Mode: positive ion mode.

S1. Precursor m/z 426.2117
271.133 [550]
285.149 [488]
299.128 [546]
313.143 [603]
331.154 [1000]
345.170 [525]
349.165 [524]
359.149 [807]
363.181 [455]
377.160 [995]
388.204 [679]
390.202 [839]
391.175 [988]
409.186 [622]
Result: Ion C21H32NO8+, likely [M+NH4]+ of C21H28O8; structure open. Estimated probability 0.94. Retention time: 8.0 min.
Peaks: m/z 409.186 C21H29O8+; m/z 391.175 C21H27O7+; m/z 377.160 C20H25O7+; m/z 363.181 C20H27O6+; m/z 359.149 C20H23O6+; m/z 349.165 C19H25O6+; m/z 345.170 C20H25O5+; m/z 331.154 C19H23O5+; m/z 313.143 C19H21O4+; m/z 299.128 C18H19O4+; m/z 285.149 C18H21O3+

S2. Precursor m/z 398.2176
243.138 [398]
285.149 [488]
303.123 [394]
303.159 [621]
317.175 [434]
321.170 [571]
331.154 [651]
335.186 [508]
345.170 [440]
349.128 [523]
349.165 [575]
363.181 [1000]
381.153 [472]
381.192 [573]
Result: Ion C20H32NO7+, likely [M+NH4]+ of C20H28O7; structure open. Estimated probability 0.99. Retention time: 7.9 min.
Peaks: m/z 381.192 C20H29O7+; m/z 363.181 C20H27O6+; m/z 349.165 C19H25O6+; m/z 345.170 C20H25O5+; m/z 335.186 C19H27O5+; m/z 331.154 C19H23O5+; m/z 321.170 C18H25O5+; m/z 317.175 C19H25O4+; m/z 303.159 C18H23O4+; m/z 303.123 C17H19O5+; m/z 285.149 C18H21O3+

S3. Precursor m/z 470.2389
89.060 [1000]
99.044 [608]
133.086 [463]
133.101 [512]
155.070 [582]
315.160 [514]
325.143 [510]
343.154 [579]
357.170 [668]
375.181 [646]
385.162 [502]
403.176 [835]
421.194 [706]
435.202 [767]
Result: Ion C23H36NO9+, likely [M+NH4]+ of C23H32O9; structure open. Estimated probability 0.95. Retention time: 8.1 min.
Peaks: m/z 435.202 C23H31O8+; m/z 403.176 C22H27O7+; m/z 375.181 C21H27O6+; m/z 357.170 C21H25O5+; m/z 343.154 C20H23O5+; m/z 325.143 C20H21O4+; m/z 155.070 C8H11O3+; m/z 133.101 C10H13+; m/z 133.086 C6H13O3+; m/z 99.044 C5H7O2+; m/z 89.060 C4H9O2+

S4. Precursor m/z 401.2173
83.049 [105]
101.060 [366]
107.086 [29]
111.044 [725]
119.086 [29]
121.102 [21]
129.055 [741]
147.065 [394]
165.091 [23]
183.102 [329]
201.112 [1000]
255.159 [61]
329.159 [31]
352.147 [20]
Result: The ion is C20H33O8+. Likely class: Carboxylic acids and derivatives. Estimated probability 1.00. Retention time: 8.1 min.
Peaks: m/z 255.159 C14H23O4+; m/z 201.112 C10H17O4+; m/z 183.102 C10H15O3+; m/z 147.065 C6H11O4+; m/z 129.055 C6H9O3+; m/z 111.044 C6H7O2+; m/z 101.060 C5H9O2+; m/z 83.049 C5H7O+

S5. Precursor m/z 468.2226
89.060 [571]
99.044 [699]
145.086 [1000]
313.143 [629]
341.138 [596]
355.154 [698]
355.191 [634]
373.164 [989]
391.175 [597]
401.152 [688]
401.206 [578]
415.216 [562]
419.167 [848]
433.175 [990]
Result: Ion C23H34NO9+, likely [M+NH4]+ of C23H30O9; structure open. Estimated probability 0.94. Retention time: 8.0 min.
Peaks: m/z 391.175 C21H27O7+; m/z 373.164 C21H25O6+; m/z 355.191 C22H27O4+; m/z 355.154 C21H23O5+; m/z 341.138 C20H21O5+; m/z 145.086 C7H13O3+; m/z 99.044 C5H7O2+; m/z 89.060 C4H9O2+

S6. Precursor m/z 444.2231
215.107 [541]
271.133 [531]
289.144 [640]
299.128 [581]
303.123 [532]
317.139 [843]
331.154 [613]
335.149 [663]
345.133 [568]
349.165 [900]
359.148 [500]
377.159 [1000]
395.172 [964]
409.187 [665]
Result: Ion C21H34NO9+, likely [M+NH4]+ of C21H30O9; structure open. Estimated probability 0.94. Retention time: 8.1 min.
Peaks: m/z 409.187 C21H29O8+; m/z 377.159 C20H25O7+; m/z 359.148 C20H23O6+; m/z 349.165 C19H25O6+; m/z 345.133 C19H21O6+; m/z 335.149 C18H23O6+; m/z 331.154 C19H23O5+; m/z 317.139 C18H21O5+; m/z 299.128 C18H19O4+; m/z 215.107 C14H15O2+

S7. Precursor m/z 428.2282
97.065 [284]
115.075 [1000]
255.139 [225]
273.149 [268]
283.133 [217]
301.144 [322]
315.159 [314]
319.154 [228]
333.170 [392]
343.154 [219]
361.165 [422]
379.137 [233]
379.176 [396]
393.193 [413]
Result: Ion C21H34NO8+, likely [M+NH4]+ of C21H30O8; structure open. Estimated probability 0.98. Retention time: 8.1 min.
Peaks: m/z 379.176 C20H27O7+; m/z 361.165 C20H25O6+; m/z 343.154 C20H23O5+; m/z 333.170 C19H25O5+; m/z 319.154 C18H23O5+; m/z 315.159 C19H23O4+; m/z 301.144 C18H21O4+; m/z 283.133 C18H19O3+; m/z 115.075 C6H11O2+; m/z 97.065 C6H9O+

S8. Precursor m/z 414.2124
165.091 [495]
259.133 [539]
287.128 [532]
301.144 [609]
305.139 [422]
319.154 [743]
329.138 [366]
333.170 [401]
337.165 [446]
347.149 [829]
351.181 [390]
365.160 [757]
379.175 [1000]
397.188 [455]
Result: Ion C20H32NO8+, likely [M+NH4]+ of C20H28O8; structure open. Estimated probability 0.98. Retention time: 7.9 min.
Peaks: m/z 379.175 C20H27O7+; m/z 365.160 C19H25O7+; m/z 351.181 C19H27O6+; m/z 347.149 C19H23O6+; m/z 337.165 C18H25O6+; m/z 333.170 C19H25O5+; m/z 329.138 C19H21O5+; m/z 319.154 C18H23O5+; m/z 305.139 C17H21O5+; m/z 301.144 C18H21O4+; m/z 287.128 C17H19O4+; m/z 165.091 C10H13O2+

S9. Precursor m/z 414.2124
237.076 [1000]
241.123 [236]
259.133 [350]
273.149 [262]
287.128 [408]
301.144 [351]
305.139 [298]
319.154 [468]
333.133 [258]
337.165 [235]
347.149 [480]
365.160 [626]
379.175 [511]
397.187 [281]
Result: Ion C20H32NO8+, likely [M+NH4]+ of C20H28O8; structure open. Estimated probability 0.99. Retention time: 8.1 min.
Peaks: m/z 379.175 C20H27O7+; m/z 365.160 C19H25O7+; m/z 347.149 C19H23O6+; m/z 337.165 C18H25O6+; m/z 333.133 C18H21O6+; m/z 319.154 C18H23O5+; m/z 305.139 C17H21O5+; m/z 301.144 C18H21O4+; m/z 287.128 C17H19O4+; m/z 273.149 C17H21O3+; m/z 237.076 C12H13O5+

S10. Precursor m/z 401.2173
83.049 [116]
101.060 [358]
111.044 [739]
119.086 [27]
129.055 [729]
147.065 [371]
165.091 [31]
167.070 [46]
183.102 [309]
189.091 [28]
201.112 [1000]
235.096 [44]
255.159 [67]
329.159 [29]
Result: The ion is C20H33O8+. Likely class: Carboxylic acids and derivatives. Estimated probability 1.00. Retention time: 7.8 min.
Peaks: m/z 255.159 C14H23O4+; m/z 201.112 C10H17O4+; m/z 183.102 C10H15O3+; m/z 167.070 C9H11O3+; m/z 147.065 C6H11O4+; m/z 129.055 C6H9O3+; m/z 111.044 C6H7O2+; m/z 101.060 C5H9O2+; m/z 83.049 C5H7O+

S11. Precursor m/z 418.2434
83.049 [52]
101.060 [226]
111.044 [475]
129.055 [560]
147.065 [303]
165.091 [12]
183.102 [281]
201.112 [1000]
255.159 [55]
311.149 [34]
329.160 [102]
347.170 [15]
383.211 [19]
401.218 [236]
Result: Level 3: C20H32O8 | [M+NH4]+ | (AA-BD)2 cylic or isomer | O=C1CCCCC(=O)OCCCCOC(=O)CCCCC(=O)OCCCCO1. Retention time: 7.9 min.
Peaks: m/z 401.218 C20H33O8+; m/z 255.159 C14H23O4+; m/z 201.112 C10H17O4+; m/z 183.102 C10H15O3+; m/z 147.065 C6H11O4+; m/z 129.055 C6H9O3+; m/z 111.044 C6H7O2+; m/z 101.060 C5H9O2+; m/z 83.049 C5H7O+

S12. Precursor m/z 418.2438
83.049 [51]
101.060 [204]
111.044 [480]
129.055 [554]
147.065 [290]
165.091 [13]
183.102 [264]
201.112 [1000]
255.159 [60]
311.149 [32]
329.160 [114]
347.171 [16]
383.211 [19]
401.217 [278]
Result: Formula C20H32O8, ion [M+NH4]+. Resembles (AA-BD)2 cylic (O=C1CCCCC(=O)OCCCCOC(=O)CCCCC(=O)OCCCCO1) but not peak for peak; possibly an isomer. Retention time: 8.1 min.
Peaks: m/z 401.217 C20H33O8+; m/z 255.159 C14H23O4+; m/z 201.112 C10H17O4+; m/z 183.102 C10H15O3+; m/z 147.065 C6H11O4+; m/z 129.055 C6H9O3+; m/z 111.044 C6H7O2+; m/z 101.060 C5H9O2+; m/z 83.049 C5H7O+

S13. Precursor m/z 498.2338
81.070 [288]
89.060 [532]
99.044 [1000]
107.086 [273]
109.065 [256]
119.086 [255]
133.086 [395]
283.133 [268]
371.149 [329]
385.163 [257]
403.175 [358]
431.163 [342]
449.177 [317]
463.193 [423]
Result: The ion is C24H36NO10+. Estimated probability 1.00. Retention time: 7.9 min.
Peaks: m/z 403.175 C22H27O7+; m/z 371.149 C21H23O6+; m/z 133.086 C6H13O3+; m/z 119.086 C9H11+; m/z 109.065 C7H9O+; m/z 107.086 C8H11+; m/z 99.044 C5H7O2+; m/z 89.060 C4H9O2+; m/z 81.070 C6H9+

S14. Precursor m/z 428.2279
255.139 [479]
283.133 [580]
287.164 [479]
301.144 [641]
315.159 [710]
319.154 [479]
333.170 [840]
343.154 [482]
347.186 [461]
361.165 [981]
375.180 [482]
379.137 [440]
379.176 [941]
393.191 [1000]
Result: Ion C21H34NO8+, likely [M+NH4]+ of C21H30O8; structure open. Estimated probability 0.95. Retention time: 7.9 min.
Peaks: m/z 393.191 C21H29O7+; m/z 379.176 C20H27O7+; m/z 375.180 C21H27O6+; m/z 361.165 C20H25O6+; m/z 347.186 C20H27O5+; m/z 343.154 C20H23O5+; m/z 333.170 C19H25O5+; m/z 319.154 C18H23O5+; m/z 315.159 C19H23O4+; m/z 301.144 C18H21O4+; m/z 287.164 C18H23O3+; m/z 283.133 C18H19O3+

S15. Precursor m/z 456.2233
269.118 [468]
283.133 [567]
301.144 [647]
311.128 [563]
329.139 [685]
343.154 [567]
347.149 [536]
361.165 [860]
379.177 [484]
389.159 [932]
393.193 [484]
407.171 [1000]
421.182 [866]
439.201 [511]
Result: Ion C22H34NO9+, likely [M+NH4]+ of C22H30O9; structure open. Estimated probability 0.95. Retention time: 7.9 min.
Peaks: m/z 407.171 C21H27O8+; m/z 389.159 C21H25O7+; m/z 361.165 C20H25O6+; m/z 347.149 C19H23O6+; m/z 343.154 C20H23O5+; m/z 329.139 C19H21O5+; m/z 311.128 C19H19O4+

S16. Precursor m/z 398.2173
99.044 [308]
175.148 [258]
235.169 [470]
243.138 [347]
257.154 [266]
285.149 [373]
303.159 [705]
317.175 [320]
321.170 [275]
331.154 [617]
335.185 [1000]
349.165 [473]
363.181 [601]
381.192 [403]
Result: Ion C20H32NO7+, likely [M+NH4]+ of C20H28O7; structure open. Estimated probability 0.96. Retention time: 8.1 min.
Peaks: m/z 381.192 C20H29O7+; m/z 363.181 C20H27O6+; m/z 349.165 C19H25O6+; m/z 335.185 C19H27O5+; m/z 331.154 C19H23O5+; m/z 321.170 C18H25O5+; m/z 317.175 C19H25O4+; m/z 303.159 C18H23O4+; m/z 285.149 C18H21O3+; m/z 257.154 C17H21O2+; m/z 235.169 C15H23O2+; m/z 175.148 C13H19+; m/z 99.044 C5H7O2+

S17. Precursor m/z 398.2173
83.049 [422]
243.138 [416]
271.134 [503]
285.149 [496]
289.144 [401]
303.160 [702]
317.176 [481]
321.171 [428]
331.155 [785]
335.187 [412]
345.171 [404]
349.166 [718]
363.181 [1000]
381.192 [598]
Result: Ion C20H32NO7+, likely [M+NH4]+ of C20H28O7; structure open. Estimated probability 0.97. Retention time: 8.0 min.
Peaks: m/z 363.181 C20H27O6+; m/z 345.171 C20H25O5+; m/z 331.155 C19H23O5+; m/z 321.171 C18H25O5+; m/z 303.160 C18H23O4+; m/z 289.144 C17H21O4+; m/z 285.149 C18H21O3+; m/z 271.134 C17H19O3+; m/z 83.049 C5H7O+

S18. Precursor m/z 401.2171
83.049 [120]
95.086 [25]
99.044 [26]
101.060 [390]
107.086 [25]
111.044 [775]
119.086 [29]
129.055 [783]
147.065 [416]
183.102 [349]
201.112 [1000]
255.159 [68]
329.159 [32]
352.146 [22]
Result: The ion is C20H33O8+. Likely class: Carboxylic acids and derivatives. Estimated probability 1.00. Retention time: 8.0 min.
Peaks: m/z 255.159 C14H23O4+; m/z 201.112 C10H17O4+; m/z 183.102 C10H15O3+; m/z 147.065 C6H11O4+; m/z 129.055 C6H9O3+; m/z 111.044 C6H7O2+; m/z 101.060 C5H9O2+; m/z 83.049 C5H7O+

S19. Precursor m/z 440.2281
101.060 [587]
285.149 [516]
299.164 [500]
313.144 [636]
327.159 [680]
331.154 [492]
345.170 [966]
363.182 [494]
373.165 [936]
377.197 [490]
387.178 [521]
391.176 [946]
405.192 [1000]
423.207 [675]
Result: Ion C22H34NO8+, likely [M+NH4]+ of C22H30O8; structure open. Estimated probability 0.93. Retention time: 8.1 min.
Peaks: m/z 405.192 C22H29O7+; m/z 391.176 C21H27O7+; m/z 377.197 C21H29O6+; m/z 373.165 C21H25O6+; m/z 345.170 C20H25O5+; m/z 331.154 C19H23O5+; m/z 327.159 C20H23O4+; m/z 313.144 C19H21O4+; m/z 299.164 C19H23O3+; m/z 101.060 C5H9O2+

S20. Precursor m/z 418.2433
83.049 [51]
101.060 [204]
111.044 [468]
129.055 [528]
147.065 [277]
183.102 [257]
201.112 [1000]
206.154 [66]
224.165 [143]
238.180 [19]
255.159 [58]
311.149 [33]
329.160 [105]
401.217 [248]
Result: Level 3: C20H32O8 | [M+NH4]+ | (AA-BD)2 cylic or isomer | O=C1CCCCC(=O)OCCCCOC(=O)CCCCC(=O)OCCCCO1. Retention time: 8.0 min.
Peaks: m/z 401.217 C20H33O8+; m/z 255.159 C14H23O4+; m/z 201.112 C10H17O4+; m/z 183.102 C10H15O3+; m/z 147.065 C6H11O4+; m/z 129.055 C6H9O3+; m/z 111.044 C6H7O2+; m/z 101.060 C5H9O2+; m/z 83.049 C5H7O+

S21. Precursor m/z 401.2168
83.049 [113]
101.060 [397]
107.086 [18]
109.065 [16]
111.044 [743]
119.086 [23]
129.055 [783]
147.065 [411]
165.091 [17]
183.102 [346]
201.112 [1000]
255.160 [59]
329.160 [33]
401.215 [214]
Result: The ion is C20H33O8+. Likely class: Carboxylic acids and derivatives. Estimated probability 1.00. Retention time: 7.9 min.
Peaks: m/z 401.215 C20H33O8+ (precursor); m/z 255.160 C14H23O4+; m/z 201.112 C10H17O4+; m/z 183.102 C10H15O3+; m/z 147.065 C6H11O4+; m/z 129.055 C6H9O3+; m/z 111.044 C6H7O2+; m/z 101.060 C5H9O2+; m/z 83.049 C5H7O+

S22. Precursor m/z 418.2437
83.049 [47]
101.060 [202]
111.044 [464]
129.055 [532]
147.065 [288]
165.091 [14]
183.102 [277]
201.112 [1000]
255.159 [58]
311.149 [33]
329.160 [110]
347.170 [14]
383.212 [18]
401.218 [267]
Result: Formula C20H32O8, ion [M+NH4]+. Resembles (AA-BD)2 cylic (O=C1CCCCC(=O)OCCCCOC(=O)CCCCC(=O)OCCCCO1) but not peak for peak; possibly an isomer. Retention time: 7.8 min.
Peaks: m/z 401.218 C20H33O8+; m/z 255.159 C14H23O4+; m/z 201.112 C10H17O4+; m/z 183.102 C10H15O3+; m/z 147.065 C6H11O4+; m/z 129.055 C6H9O3+; m/z 111.044 C6H7O2+; m/z 101.060 C5H9O2+; m/z 83.049 C5H7O+

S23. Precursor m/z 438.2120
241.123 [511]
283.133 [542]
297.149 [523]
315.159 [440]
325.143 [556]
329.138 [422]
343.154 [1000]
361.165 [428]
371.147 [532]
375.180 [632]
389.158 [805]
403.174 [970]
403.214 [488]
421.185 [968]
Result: Ion C22H32NO8+, likely [M+NH4]+ of C22H28O8; structure open. Likely class: Prenol lipids. Estimated probability 0.95. Retention time: 7.8 min.
Peaks: m/z 403.174 C22H27O7+; m/z 375.180 C21H27O6+; m/z 361.165 C20H25O6+; m/z 343.154 C20H23O5+; m/z 329.138 C19H21O5+; m/z 325.143 C20H21O4+; m/z 315.159 C19H23O4+; m/z 297.149 C19H21O3+; m/z 241.123 C16H17O2+

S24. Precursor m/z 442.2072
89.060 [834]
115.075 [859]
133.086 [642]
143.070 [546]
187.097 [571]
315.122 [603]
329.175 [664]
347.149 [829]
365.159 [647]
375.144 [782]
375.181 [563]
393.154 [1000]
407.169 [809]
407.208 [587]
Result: Ion C21H32NO9+, likely [M+NH4]+ of C21H28O9; structure open. Estimated probability 0.96. Retention time: 7.8 min.
Peaks: m/z 407.169 C21H27O8+; m/z 393.154 C20H25O8+; m/z 375.144 C20H23O7+; m/z 365.159 C19H25O7+; m/z 347.149 C19H23O6+; m/z 329.175 C20H25O4+; m/z 315.122 C18H19O5+; m/z 187.097 C9H15O4+; m/z 143.070 C7H11O3+; m/z 133.086 C6H13O3+; m/z 115.075 C6H11O2+; m/z 89.060 C4H9O2+

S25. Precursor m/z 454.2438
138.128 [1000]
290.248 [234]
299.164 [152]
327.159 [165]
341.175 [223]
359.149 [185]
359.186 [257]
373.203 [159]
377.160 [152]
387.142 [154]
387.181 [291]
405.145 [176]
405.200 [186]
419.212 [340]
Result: The ion is C23H36NO8+. Estimated probability 0.99. Retention time: 8.1 min.
Peaks: m/z 387.181 C22H27O6+; m/z 377.160 C20H25O7+; m/z 359.186 C21H27O5+; m/z 359.149 C20H23O6+; m/z 341.175 C21H25O4+; m/z 327.159 C20H23O4+; m/z 290.248 C19H32NO+

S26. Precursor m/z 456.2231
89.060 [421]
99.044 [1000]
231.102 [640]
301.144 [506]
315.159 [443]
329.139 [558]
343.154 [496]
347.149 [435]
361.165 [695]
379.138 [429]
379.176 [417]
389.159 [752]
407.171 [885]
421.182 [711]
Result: Ion C22H34NO9+, likely [M+NH4]+ of C22H30O9; structure open. Estimated probability 0.96. Retention time: 8.1 min.
Peaks: m/z 407.171 C21H27O8+; m/z 389.159 C21H25O7+; m/z 379.176 C20H27O7+; m/z 361.165 C20H25O6+; m/z 347.149 C19H23O6+; m/z 343.154 C20H23O5+; m/z 329.139 C19H21O5+; m/z 315.159 C19H23O4+; m/z 231.102 C14H15O3+; m/z 99.044 C5H7O2+; m/z 89.060 C4H9O2+

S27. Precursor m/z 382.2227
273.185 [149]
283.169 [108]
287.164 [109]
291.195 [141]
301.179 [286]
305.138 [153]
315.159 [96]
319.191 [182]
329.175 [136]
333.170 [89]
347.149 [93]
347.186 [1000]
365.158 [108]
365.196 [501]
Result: Ion C20H32NO6+, likely [M+NH4]+ of C20H28O6; structure open. Estimated probability 0.98. Retention time: 8.2 min.
Peaks: m/z 365.196 C20H29O6+; m/z 347.186 C20H27O5+; m/z 333.170 C19H25O5+; m/z 329.175 C20H25O4+; m/z 319.191 C19H27O4+; m/z 315.159 C19H23O4+; m/z 305.138 C17H21O5+; m/z 301.179 C19H25O3+; m/z 287.164 C18H23O3+; m/z 283.169 C19H23O2+; m/z 273.185 C18H25O2+

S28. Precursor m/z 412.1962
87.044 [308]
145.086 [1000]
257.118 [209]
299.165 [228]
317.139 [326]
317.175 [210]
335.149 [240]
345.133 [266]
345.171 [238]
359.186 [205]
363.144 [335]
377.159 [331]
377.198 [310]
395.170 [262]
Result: Ion C20H30NO8+, likely [M+NH4]+ of C20H26O8; structure open. Estimated probability 0.94. Retention time: 7.8 min.
Peaks: m/z 395.170 C20H27O8+; m/z 377.159 C20H25O7+; m/z 363.144 C19H23O7+; m/z 345.133 C19H21O6+; m/z 335.149 C18H23O6+; m/z 317.175 C19H25O4+; m/z 317.139 C18H21O5+; m/z 299.165 C19H23O3+; m/z 145.086 C7H13O3+; m/z 87.044 C4H7O2+

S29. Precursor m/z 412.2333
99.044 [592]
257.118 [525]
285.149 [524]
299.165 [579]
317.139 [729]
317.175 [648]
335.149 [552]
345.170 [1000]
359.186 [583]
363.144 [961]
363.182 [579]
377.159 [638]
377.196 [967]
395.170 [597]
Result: Ion C21H34NO7+, likely [M+NH4]+ of C21H30O7; structure open. Estimated probability 0.98. Retention time: 8.2 min.
Peaks: m/z 377.196 C21H29O6+; m/z 363.182 C20H27O6+; m/z 359.186 C21H27O5+; m/z 345.170 C20H25O5+; m/z 335.149 C18H23O6+; m/z 317.175 C19H25O4+; m/z 317.139 C18H21O5+; m/z 299.165 C19H23O3+; m/z 285.149 C18H21O3+; m/z 99.044 C5H7O2+

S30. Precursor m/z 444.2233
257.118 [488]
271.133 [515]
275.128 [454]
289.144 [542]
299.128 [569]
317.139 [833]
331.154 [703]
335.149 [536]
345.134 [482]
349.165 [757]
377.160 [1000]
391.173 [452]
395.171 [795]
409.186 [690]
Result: Ion C21H34NO9+, likely [M+NH4]+ of C21H30O9; structure open. Estimated probability 0.95. Retention time: 7.8 min.
Peaks: m/z 409.186 C21H29O8+; m/z 395.171 C20H27O8+; m/z 377.160 C20H25O7+; m/z 349.165 C19H25O6+; m/z 345.134 C19H21O6+; m/z 335.149 C18H23O6+; m/z 331.154 C19H23O5+; m/z 317.139 C18H21O5+; m/z 299.128 C18H19O4+

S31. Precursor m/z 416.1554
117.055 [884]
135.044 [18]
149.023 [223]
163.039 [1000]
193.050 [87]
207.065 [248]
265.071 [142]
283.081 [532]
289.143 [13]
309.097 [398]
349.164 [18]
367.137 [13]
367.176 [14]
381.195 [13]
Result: Ion C18H26NO10+, likely [M+NH4]+ of C18H22O10; structure open. Estimated probability 0.98. Retention time: 8.1 min.
Peaks: m/z 309.097 C15H17O7+; m/z 283.081 C13H15O7+; m/z 265.071 C13H13O6+; m/z 207.065 C11H11O4+; m/z 193.050 C10H9O4+; m/z 163.039 C9H7O3+; m/z 149.023 C8H5O3+; m/z 117.055 C5H9O3+

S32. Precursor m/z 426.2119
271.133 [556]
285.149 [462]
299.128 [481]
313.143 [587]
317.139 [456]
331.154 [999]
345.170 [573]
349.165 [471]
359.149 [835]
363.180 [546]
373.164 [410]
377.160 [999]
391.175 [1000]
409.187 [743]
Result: Ion C21H32NO8+, likely [M+NH4]+ of C21H28O8; structure open. Estimated probability 0.94. Retention time: 7.9 min.
Peaks: m/z 409.187 C21H29O8+; m/z 391.175 C21H27O7+; m/z 377.160 C20H25O7+; m/z 373.164 C21H25O6+; m/z 363.180 C20H27O6+; m/z 359.149 C20H23O6+; m/z 349.165 C19H25O6+; m/z 345.170 C20H25O5+; m/z 331.154 C19H23O5+; m/z 317.139 C18H21O5+; m/z 313.143 C19H21O4+; m/z 299.128 C18H19O4+; m/z 285.149 C18H21O3+

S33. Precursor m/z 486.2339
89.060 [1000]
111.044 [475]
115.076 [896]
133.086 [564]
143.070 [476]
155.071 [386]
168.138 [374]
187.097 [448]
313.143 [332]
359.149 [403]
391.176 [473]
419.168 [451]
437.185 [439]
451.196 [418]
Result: The ion is C23H36NO10+. Estimated probability 0.99. Retention time: 7.8 min.
Peaks: m/z 451.196 C23H31O9+; m/z 391.176 C21H27O7+; m/z 359.149 C20H23O6+; m/z 187.097 C9H15O4+; m/z 168.138 C10H18NO+; m/z 155.071 C8H11O3+; m/z 143.070 C7H11O3+; m/z 133.086 C6H13O3+; m/z 115.076 C6H11O2+; m/z 111.044 C6H7O2+; m/z 89.060 C4H9O2+

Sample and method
Source given for the study: environmental samples
MS platform: Q Exactive
Study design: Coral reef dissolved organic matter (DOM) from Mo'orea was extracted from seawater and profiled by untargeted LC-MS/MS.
Method: Q Exactive LC-MS/MS, PPL extract
Setting: coral reef, Mo'orea
Material: seawater DOM (PPL extract)
Dataset: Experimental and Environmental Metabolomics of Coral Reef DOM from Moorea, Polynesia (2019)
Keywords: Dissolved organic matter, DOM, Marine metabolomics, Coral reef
